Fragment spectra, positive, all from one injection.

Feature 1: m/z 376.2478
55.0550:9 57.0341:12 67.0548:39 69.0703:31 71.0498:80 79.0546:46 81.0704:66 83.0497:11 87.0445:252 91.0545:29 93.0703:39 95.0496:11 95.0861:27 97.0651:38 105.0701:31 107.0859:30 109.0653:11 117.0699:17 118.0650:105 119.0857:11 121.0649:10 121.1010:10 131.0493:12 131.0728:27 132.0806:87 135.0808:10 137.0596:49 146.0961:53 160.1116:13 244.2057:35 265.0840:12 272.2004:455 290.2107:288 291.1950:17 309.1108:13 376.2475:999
Fragments: 290.2107 C18H28NO2+, 272.2004 C18H26NO+, 118.0650 C8H8N+, 87.0445 C4H7O2+. Formula only (level 4): ion C22H34NO4+; adduct uncertain. Collision energy 27.5.

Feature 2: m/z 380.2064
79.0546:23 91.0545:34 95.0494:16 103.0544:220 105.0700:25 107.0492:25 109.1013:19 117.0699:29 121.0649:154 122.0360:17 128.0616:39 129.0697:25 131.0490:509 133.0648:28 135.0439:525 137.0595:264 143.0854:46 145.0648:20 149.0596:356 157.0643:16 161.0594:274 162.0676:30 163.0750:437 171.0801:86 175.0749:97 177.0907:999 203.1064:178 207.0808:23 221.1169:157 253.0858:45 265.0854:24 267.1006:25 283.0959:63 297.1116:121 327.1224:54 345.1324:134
Ion C20H30NO6+, likely [M+NH4]+ of C20H26O6; structure open. (p = 0.97). Collision energy 27.5.
Chance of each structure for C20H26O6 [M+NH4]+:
  Tetrahydrodehydrodiconiferyl alcohol, COc1cc(CC(CO)c2cc(CCCO)cc(OC)c2O)ccc1O: 15%
  Secoisolariciresinol, COc1cc(CC(CO)C(CO)Cc2ccc(O)c(OC)c2)ccc1O: 14%
  Ligraminol E, COc1cc(CC(CO)Oc2ccc(CCCO)cc2OC)ccc1O: 8%
  COc1cc(CCC(O)CC(O)CCc2ccc(O)c(O)c2)ccc1O: 5%
  not listed: 58%

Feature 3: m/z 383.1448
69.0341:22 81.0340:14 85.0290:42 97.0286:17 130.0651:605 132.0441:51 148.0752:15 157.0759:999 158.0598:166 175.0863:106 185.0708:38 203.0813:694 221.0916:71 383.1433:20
Assigned ions: 203.0813 C11H11N2O2+, 157.0759 C10H9N2+. Ion C17H23N2O8+, likely [M+H]+ of C17H22N2O8; structure open. (p = 0.99). Collision energy 27.5.
Chance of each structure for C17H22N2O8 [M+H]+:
  O=C(O)C1CC2(OC3OC(CO)C(O)C(O)C3O)c3ccccc3NC2N1 (in silico): 10%
  not listed: 90%

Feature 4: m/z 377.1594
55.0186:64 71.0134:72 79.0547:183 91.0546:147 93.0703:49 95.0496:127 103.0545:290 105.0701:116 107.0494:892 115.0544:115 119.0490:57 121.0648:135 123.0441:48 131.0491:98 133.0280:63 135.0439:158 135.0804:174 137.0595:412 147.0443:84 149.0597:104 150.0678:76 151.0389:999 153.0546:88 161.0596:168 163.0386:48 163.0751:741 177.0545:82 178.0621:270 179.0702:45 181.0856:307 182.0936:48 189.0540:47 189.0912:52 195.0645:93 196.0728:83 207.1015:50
Fragment formulas: 163.0751 C10H11O2+, 151.0389 C8H7O3+, 107.0494 C7H7O+. The ion is C20H25O7+. (p = 1.00). Collision energy 27.5.

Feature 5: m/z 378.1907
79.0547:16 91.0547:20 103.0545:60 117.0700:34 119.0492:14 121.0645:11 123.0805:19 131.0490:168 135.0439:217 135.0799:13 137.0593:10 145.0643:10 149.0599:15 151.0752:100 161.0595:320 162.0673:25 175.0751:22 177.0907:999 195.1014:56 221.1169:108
Fragment formulas: 221.1169 C13H17O3+, 177.0907 C11H13O2+, 161.0595 C10H9O2+, 151.0752 C9H11O2+, 135.0439 C8H7O2+, 131.0490 C9H7O+. Ion C20H28NO6+, likely [M+NH4]+ of C20H24O6; structure open. (p = 0.99). Collision energy 27.5.

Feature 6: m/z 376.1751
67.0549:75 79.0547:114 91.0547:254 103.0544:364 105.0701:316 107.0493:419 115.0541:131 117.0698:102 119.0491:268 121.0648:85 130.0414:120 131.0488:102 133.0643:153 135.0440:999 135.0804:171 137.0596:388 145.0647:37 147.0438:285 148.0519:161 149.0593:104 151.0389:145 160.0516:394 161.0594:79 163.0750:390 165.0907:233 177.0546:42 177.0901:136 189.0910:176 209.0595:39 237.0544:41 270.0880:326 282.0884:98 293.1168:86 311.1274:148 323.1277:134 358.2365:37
Ion C20H26NO6+, likely [M+NH4]+ of C20H22O6; structure open. (p = 0.99). Collision energy 27.5.
Chance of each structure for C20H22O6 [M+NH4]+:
  C=CCc1ccc(OC(CO)C(O)c2ccc3c(c2)OCO3)c(OC)c1 (in silico): 12%
  C=CCc1ccc(OCC(O)C(O)c2ccc3c(c2)OCO3)c(OC)c1 (in silico): 3%
  not listed: 85%

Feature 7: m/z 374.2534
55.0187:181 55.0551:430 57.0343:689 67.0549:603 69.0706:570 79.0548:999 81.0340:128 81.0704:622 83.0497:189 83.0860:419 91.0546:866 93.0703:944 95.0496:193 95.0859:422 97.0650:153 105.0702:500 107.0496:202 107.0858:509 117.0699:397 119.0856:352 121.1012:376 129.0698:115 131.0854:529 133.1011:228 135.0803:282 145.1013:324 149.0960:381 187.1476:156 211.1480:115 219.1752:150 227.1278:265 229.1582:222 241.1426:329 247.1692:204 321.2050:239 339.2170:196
Main product ions: 93.0703 C7H9+, 91.0546 C7H7+, 81.0704 C6H9+, 79.0548 C6H7+, 67.0549 C5H7+, 57.0343 C3H5O+. Ion C19H36NO6+, likely [M+NH4]+ of C19H32O6; structure open. (p = 0.99). Collision energy 27.5.

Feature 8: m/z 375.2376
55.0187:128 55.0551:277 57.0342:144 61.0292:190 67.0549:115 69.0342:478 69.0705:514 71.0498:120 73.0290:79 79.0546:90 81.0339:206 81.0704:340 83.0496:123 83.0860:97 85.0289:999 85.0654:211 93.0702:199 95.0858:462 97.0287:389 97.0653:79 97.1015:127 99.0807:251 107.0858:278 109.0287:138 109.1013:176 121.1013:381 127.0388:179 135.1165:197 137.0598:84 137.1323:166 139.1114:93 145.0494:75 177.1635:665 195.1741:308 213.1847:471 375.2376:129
The ion is C19H35O7+. (p = 1.00). Collision energy 27.5.

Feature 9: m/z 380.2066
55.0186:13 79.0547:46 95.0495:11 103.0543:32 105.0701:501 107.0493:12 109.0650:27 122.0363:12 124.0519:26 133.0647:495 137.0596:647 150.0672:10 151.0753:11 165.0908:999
Fragment formulas: 165.0908 C10H13O2+, 137.0596 C8H9O2+, 133.0647 C9H9O+, 105.0701 C8H9+, 79.0547 C6H7+. The ion is C20H30NO6+. (p = 1.00). Collision energy 27.5.

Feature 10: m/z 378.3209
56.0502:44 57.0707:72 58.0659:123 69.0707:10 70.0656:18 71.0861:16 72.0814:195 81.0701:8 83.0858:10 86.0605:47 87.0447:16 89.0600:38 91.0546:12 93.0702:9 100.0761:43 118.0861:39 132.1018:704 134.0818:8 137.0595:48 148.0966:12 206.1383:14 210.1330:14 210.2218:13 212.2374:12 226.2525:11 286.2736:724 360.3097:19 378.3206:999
Peaks explained: 286.2736 C17H36NO2+, 137.0595 C8H9O2+, 132.1018 C6H14NO2+, 72.0814 C4H10N+, 58.0659 C3H8N+, 57.0707 C4H9+. The ion is C20H44NO5+. (p = 0.97). Collision energy 27.5.

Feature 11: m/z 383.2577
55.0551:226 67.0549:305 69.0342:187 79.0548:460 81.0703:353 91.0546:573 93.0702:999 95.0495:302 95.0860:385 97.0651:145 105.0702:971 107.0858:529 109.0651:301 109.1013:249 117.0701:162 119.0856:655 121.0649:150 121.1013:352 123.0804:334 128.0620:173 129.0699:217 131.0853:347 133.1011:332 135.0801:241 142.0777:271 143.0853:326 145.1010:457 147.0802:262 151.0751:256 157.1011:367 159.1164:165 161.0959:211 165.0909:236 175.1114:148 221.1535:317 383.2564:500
Assigned ions: 119.0856 C9H11+, 105.0702 C8H9+, 93.0702 C7H9+. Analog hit: 5-[2-(furan-3-yl)ethyl]-8-hydroxy-5,6,8a-trimethyl-3,4,4a,6,7,8-hexahydronaphthalene-1-carboxylic acid | CC1CC(O)C2(C)C(C(=O)O)=CCCC2C1(C)CCc1ccoc1 | [M+H-H2O]+ | delta +68.0626 | +C5H8. That gives C25H35O3+. Treat the relationship as a lead only. Collision energy 27.5.

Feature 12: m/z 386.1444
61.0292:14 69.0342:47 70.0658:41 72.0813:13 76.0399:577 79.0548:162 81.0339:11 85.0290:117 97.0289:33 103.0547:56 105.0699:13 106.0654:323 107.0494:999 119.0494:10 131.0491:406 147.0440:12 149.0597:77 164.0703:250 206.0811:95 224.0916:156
Assigned ions: 131.0491 C9H7O+, 107.0494 C7H7O+, 106.0654 C7H8N+, 76.0399 C2H6NO2+. Ion C17H24NO9+, likely [M+H]+ of C17H23NO9; structure open. (p = 0.99). Collision energy 27.5.
Chance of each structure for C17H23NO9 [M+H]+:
  O=C(O)CC(NC(=O)COC1OC(CO)C(O)C(O)C1O)c1ccccc1 (in silico): 5%
  O=C(CO)NC(CC(=O)OC1OC(CO)C(O)C(O)C1O)c1ccccc1 (in silico): 3%
  O=C(O)CNC(=O)CC(OC1OC(CO)C(O)C(O)C1O)c1ccccc1 (in silico): 3%
  not listed: 89%

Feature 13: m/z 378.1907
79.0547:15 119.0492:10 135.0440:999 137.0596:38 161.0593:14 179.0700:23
Best ion formula, uncertain: C20H28NO6+. (p = 0.78). Collision energy 27.5.

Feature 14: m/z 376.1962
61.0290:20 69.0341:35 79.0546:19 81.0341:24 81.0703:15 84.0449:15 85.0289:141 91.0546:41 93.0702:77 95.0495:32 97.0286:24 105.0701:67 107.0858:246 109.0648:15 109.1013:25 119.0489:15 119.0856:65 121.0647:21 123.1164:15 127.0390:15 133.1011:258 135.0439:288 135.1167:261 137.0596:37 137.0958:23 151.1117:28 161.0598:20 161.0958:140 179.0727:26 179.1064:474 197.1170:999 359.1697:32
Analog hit: Deoxyloganic acid (Not validated) | CC1CCC2C(C(=O)O)=COC(OC3OC(CO)C(O)C(O)C3O)C12 | [M+NH4]+ | delta -1.9793 | +CH2 -O. Ion C17H30NO8+, neutral C17H26O8. The scaffold is a hypothesis. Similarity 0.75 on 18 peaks. Collision energy 27.5.

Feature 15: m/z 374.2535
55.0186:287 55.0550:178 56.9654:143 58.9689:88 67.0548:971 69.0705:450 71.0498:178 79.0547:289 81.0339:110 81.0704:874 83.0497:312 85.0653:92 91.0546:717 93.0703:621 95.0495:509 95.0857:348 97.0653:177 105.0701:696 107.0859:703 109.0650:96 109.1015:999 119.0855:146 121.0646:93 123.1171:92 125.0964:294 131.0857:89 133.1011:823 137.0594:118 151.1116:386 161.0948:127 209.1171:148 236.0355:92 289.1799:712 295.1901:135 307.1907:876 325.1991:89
Ion C19H36NO6+, likely [M+NH4]+ of C19H32O6; structure open. (p = 0.91). Collision energy 27.5.

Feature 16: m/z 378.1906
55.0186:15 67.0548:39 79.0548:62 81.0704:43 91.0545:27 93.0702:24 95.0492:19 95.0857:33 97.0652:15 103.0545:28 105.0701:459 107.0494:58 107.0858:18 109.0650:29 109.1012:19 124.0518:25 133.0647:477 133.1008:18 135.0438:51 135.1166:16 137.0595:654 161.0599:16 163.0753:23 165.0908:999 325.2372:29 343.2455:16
Main product ions: 165.0908 C10H13O2+, 137.0595 C8H9O2+, 133.0647 C9H9O+, 105.0701 C8H9+. Level 3: related to the [M+NH4]+ ion of 2-methoxy-4-[2-(2-methoxy-4-prop-2-enylphenoxy)propyl]phenol, C=CCc1ccc(OC(C)Cc2ccc(O)c(OC)c2)c(OC)c1, with +O2 (+31.9898 Da). Likely C20H24O6, observed as [M+NH4]+. The link is tentative. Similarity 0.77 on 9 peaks. Collision energy 27.5.

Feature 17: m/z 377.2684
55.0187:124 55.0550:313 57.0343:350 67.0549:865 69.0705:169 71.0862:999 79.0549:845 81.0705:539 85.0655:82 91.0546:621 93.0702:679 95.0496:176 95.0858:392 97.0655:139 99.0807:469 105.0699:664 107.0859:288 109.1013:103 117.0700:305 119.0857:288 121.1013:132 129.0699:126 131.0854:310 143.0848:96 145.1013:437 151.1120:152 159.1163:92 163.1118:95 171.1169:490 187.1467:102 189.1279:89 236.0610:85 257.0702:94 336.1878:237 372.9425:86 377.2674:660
Assigned ions: 93.0702 C7H9+, 79.0549 C6H7+, 71.0862 C5H11+, 67.0549 C5H7+. The ion is C23H37O4+. (p = 1.00). Collision energy 27.5.

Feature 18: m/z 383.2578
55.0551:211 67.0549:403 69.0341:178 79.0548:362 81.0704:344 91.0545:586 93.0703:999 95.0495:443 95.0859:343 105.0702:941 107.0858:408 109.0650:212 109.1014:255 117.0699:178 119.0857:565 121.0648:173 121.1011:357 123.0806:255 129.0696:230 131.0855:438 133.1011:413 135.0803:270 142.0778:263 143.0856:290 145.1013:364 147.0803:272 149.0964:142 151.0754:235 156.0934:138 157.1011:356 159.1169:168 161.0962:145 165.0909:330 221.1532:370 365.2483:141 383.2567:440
Fragment formulas: 105.0702 C8H9+, 93.0703 C7H9+. Level 3: related to the [M+H-H2O]+ ion of 5-[2-(furan-3-yl)ethyl]-8-hydroxy-5,6,8a-trimethyl-3,4,4a,6,7,8-hexahydronaphthalene-1-carboxylic acid, CC1CC(O)C2(C)C(C(=O)O)=CCCC2C1(C)CCc1ccoc1, with +C5H8 (+68.0626 Da). Ion formula C25H35O3+. The formula is firmer than the structure. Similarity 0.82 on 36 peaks. Collision energy 27.5.

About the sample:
Source given for the study: Cycas revoluta
Instrument: Q Exactive
Study: Reference metabolome of Cycas revoluta, several tissues, redundant spectra removed
